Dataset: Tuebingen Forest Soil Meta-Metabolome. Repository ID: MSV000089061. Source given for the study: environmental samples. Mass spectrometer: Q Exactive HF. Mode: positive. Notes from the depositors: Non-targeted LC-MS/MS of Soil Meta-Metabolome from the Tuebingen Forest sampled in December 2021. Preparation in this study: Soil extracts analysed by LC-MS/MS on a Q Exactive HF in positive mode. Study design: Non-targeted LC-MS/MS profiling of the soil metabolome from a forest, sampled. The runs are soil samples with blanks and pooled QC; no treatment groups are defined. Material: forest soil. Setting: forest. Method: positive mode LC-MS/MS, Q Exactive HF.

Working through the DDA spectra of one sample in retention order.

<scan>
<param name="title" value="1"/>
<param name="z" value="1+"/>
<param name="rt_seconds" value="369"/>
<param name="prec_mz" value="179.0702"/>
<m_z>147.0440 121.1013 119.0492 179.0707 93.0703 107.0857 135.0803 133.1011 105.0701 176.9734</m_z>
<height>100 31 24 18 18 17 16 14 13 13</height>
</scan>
Likely formula C10H10O3 ([M+H]+, ion C10H11O3+).
Annotated peaks: 179.0707: C10H11O3+ (precursor) | 147.0440: C9H7O2+ loss of CH4O | 119.0492: C8H7O+ loss of C2H4O2 | 107.0857: C8H11+ loss of C2O3 | 105.0701: C8H9+ loss of C2H2O3 | 93.0703: C7H9+ loss of C3H2O3

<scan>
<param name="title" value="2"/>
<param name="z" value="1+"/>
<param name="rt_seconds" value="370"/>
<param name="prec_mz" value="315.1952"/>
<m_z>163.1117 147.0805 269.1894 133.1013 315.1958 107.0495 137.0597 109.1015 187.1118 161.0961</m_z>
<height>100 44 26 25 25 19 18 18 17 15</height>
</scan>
Composition C20H27O3+; not identified further.
Annotated peaks: 315.1958: C20H27O3+ (precursor) | 187.1118: C13H15O+ | 163.1117: C11H15O+ | 161.0961: C11H13O+ | 137.0597: C8H9O2+ | 109.1015: C8H13+ | 107.0495: C7H7O+

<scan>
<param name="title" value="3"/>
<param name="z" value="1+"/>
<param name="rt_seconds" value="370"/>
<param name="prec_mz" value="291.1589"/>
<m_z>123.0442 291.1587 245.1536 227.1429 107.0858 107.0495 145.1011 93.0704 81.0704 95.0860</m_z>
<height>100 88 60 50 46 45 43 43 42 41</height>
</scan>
Composition C17H23O4+; not identified further.
Annotated peaks: 291.1587: C17H23O4+ (precursor) | 245.1536: C16H21O2+ loss of CH2O2 | 227.1429: C16H19O+ loss of CH2O2 + H2O | 123.0442: C7H7O2+ | 107.0858: C8H11+ | 107.0495: C7H7O+ | 95.0860: C7H11+ | 93.0704: C7H9+ | 81.0704: C6H9+

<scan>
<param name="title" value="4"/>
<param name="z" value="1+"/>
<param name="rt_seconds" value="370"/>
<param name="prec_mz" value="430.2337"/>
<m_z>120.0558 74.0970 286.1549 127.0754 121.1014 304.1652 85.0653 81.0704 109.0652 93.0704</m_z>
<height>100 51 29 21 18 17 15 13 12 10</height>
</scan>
Formula only (level 4): C23H31N3O5, [M+H]+.
Annotated peaks: 286.1549: C16H20N3O2+ | 127.0754: C7H11O2+ | 120.0558: C6H6N3+ | 109.0652: C7H9O+ | 93.0704: C7H9+ | 85.0653: C5H9O+ | 81.0704: C6H9+ | 74.0970: C4H12N+

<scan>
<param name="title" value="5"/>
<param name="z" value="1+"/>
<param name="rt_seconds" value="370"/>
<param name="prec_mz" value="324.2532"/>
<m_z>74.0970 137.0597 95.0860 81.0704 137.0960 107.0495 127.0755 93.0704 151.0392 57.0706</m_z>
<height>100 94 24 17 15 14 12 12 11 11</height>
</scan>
Composition C19H34NO3+; not identified further.
Annotated peaks: 151.0392: C8H7O3+ | 137.0960: C9H13O+ | 137.0597: C8H9O2+ | 127.0755: C7H11O2+ | 107.0495: C7H7O+ | 95.0860: C7H11+ | 93.0704: C7H9+ | 81.0704: C6H9+ | 57.0706: C4H9+

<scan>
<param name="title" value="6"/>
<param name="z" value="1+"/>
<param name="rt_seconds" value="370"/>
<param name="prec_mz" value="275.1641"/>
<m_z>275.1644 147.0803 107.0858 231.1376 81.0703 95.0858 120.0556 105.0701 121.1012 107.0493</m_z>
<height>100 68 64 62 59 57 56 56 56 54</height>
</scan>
Composition C17H23O3+; not identified further.
Annotated peaks: 275.1644: C17H23O3+ (precursor) | 231.1376: C15H19O2+ loss of C2H4O | 107.0858: C8H11+ | 107.0493: C7H7O+ | 105.0701: C8H9+ | 95.0858: C7H11+ | 81.0703: C6H9+

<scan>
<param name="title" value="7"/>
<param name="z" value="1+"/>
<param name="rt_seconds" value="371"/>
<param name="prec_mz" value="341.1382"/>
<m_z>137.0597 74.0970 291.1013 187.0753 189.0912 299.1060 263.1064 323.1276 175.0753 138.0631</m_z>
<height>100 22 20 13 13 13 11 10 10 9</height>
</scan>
Composition C20H21O5+; not identified further.
Annotated peaks: 323.1276: C20H19O4+ loss of H2O | 291.1013: C19H15O3+ loss of CH6O2 | 263.1064: C18H15O2+ loss of C2H6O3 | 189.0912: C12H13O2+ | 187.0753: C12H11O2+ | 175.0753: C11H11O2+ | 137.0597: C8H9O2+

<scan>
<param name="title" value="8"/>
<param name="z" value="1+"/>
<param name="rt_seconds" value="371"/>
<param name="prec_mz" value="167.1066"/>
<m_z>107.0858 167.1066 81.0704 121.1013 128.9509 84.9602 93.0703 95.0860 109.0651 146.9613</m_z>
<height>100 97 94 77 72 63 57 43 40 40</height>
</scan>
Composition C10H15O2+; not identified further.
Annotated peaks: 167.1066: C10H15O2+ (precursor) | 109.0651: C7H9O+ loss of C3H6O | 107.0858: C8H11+ loss of C2H4O2 | 95.0860: C7H11+ loss of C3H4O2 | 93.0703: C7H9+ loss of C3H6O2 | 81.0704: C6H9+ loss of C4H6O2

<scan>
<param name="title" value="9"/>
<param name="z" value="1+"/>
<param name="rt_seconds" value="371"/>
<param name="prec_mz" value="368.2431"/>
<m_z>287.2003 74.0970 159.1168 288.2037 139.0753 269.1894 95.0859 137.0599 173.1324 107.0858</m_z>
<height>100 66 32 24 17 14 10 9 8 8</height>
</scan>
Composition C20H34NO5+; not identified further.
Annotated peaks: 287.2003: C19H27O2+ loss of CH7NO3 | 173.1324: C13H17+ | 139.0753: C8H11O2+ | 137.0599: C8H9O2+ | 107.0858: C8H11+ | 95.0859: C7H11+

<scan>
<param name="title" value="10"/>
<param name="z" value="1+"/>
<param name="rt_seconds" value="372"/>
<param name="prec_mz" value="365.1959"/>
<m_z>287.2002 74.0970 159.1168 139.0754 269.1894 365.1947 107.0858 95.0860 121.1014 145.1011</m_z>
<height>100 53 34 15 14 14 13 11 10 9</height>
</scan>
Composition C20H29O6+; not identified further.
Annotated peaks: 365.1947: C20H29O6+ (precursor) | 287.2002: C19H27O2+ loss of CH2O4 | 139.0754: C8H11O2+ | 107.0858: C8H11+ | 95.0860: C7H11+

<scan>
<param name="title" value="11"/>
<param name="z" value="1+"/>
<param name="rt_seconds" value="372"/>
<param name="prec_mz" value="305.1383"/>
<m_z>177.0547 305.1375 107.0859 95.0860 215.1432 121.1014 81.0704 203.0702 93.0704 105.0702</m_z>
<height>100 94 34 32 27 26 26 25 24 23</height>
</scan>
Composition C17H21O5+; not identified further.
Annotated peaks: 305.1375: C17H21O5+ (precursor) | 215.1432: C15H19O+ loss of C2H2O4 | 203.0702: C12H11O3+ | 177.0547: C10H9O3+ | 107.0859: C8H11+ | 105.0702: C8H9+ | 95.0860: C7H11+ | 93.0704: C7H9+ | 81.0704: C6H9+

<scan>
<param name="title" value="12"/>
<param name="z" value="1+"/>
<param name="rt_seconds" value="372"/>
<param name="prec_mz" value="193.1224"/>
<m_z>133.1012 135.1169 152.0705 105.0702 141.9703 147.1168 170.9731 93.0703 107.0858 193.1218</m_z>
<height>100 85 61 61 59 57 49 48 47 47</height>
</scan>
Composition C12H17O2+; not identified further.
Annotated peaks: 193.1218: C12H17O2+ (precursor) | 147.1168: C11H15+ loss of CH2O2 | 135.1169: C10H15+ loss of C2H2O2 | 107.0858: C8H11+ loss of C4H6O2 | 105.0702: C8H9+ loss of C4H8O2 | 93.0703: C7H9+

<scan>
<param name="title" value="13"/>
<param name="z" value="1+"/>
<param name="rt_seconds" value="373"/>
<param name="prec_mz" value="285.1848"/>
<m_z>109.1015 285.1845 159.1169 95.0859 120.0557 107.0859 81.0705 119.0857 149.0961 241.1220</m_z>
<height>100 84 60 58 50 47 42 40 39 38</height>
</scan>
Composition C19H25O2+; not identified further.
Annotated peaks: 285.1845: C19H25O2+ (precursor) | 241.1220: C16H17O2+ loss of C3H8 | 119.0857: C9H11+ | 109.1015: C8H13+ | 107.0859: C8H11+ | 95.0859: C7H11+ | 81.0705: C6H9+

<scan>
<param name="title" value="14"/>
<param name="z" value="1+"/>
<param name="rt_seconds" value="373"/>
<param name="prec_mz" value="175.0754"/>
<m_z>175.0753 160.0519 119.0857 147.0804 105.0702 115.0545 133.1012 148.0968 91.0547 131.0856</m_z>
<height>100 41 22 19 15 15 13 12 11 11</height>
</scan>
Composition C11H11O2+; not identified further.
Annotated peaks: 175.0753: C11H11O2+ (precursor) | 160.0519: C10H8O2+• | 119.0857: C9H11+ loss of C2O2 | 115.0545: C9H7+ loss of C2H4O2 | 105.0702: C8H9+ loss of C3H2O2 | 91.0547: C7H7+ loss of C4H4O2

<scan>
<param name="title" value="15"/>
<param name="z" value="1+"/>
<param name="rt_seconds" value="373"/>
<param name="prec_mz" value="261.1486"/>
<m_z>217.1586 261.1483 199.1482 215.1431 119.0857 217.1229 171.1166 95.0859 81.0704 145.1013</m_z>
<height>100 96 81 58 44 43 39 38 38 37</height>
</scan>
Composition C16H21O3+; not identified further.
Annotated peaks: 261.1483: C16H21O3+ (precursor) | 217.1586: C15H21O+ loss of CO2 | 217.1229: C14H17O2+ loss of C2H4O | 215.1431: C15H19O+ loss of CH2O2 | 199.1482: C15H19+ loss of CH2O3 | 171.1166: C13H15+ loss of C3H6O3 | 119.0857: C9H11+ | 95.0859: C7H11+ | 81.0704: C6H9+

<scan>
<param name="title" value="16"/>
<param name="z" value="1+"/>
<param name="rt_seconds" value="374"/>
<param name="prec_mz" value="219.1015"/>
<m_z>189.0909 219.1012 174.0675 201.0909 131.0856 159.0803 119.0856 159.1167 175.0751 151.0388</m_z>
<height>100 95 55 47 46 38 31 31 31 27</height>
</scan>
Composition C13H15O3+; not identified further.
Annotated peaks: 219.1012: C13H15O3+ (precursor) | 201.0909: C13H13O2+ loss of H2O | 189.0909: C12H13O2+ loss of CH2O | 175.0751: C11H11O2+ loss of C2H4O | 174.0675: C11H10O2+• | 159.0803: C11H11O+ loss of C2H4O2 | 151.0388: C8H7O3+ loss of C5H8 | 119.0856: C9H11+

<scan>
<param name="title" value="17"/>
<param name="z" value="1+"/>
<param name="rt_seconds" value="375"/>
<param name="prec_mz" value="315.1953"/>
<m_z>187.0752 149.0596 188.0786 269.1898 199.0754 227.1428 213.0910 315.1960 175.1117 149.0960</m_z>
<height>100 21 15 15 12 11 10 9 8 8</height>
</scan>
Composition C20H27O3+; not identified further.
Annotated peaks: 315.1960: C20H27O3+ (precursor) | 269.1898: C19H25O+ loss of CH2O2 | 227.1428: C16H19O+ loss of C4H8O2 | 213.0910: C14H13O2+ | 199.0754: C13H11O2+ | 187.0752: C12H11O2+ | 175.1117: C12H15O+ | 149.0596: C9H9O2+

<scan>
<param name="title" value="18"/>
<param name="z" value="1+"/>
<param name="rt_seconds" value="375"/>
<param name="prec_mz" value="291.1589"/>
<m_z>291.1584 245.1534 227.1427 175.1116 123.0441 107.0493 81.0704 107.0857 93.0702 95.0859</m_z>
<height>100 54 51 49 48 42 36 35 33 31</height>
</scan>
Composition C17H23O4+; not identified further.
Annotated peaks: 291.1584: C17H23O4+ (precursor) | 245.1534: C16H21O2+ loss of CH2O2 | 227.1427: C16H19O+ loss of CH2O2 + H2O | 175.1116: C12H15O+ | 123.0441: C7H7O2+ | 107.0857: C8H11+ | 107.0493: C7H7O+ | 95.0859: C7H11+ | 93.0702: C7H9+ | 81.0704: C6H9+

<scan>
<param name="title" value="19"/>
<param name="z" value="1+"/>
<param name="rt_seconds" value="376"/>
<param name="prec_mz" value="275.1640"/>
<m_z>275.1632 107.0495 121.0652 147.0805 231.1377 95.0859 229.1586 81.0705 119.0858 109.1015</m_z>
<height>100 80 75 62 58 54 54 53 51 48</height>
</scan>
Composition C17H23O3+; not identified further.
Annotated peaks: 275.1632: C17H23O3+ (precursor) | 231.1377: C15H19O2+ loss of C2H4O | 229.1586: C16H21O+ loss of CH2O2 | 121.0652: C8H9O+ | 119.0858: C9H11+ | 109.1015: C8H13+ | 107.0495: C7H7O+ | 95.0859: C7H11+ | 81.0705: C6H9+

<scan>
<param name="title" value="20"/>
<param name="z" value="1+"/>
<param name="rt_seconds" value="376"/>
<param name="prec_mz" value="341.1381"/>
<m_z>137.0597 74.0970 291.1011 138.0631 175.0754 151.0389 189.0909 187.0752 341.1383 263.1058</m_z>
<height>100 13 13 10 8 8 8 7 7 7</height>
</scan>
Composition C20H21O5+; not identified further.
Annotated peaks: 341.1383: C20H21O5+ (precursor) | 189.0909: C12H13O2+ | 187.0752: C12H11O2+ | 175.0754: C11H11O2+ | 151.0389: C8H7O3+ | 137.0597: C8H9O2+
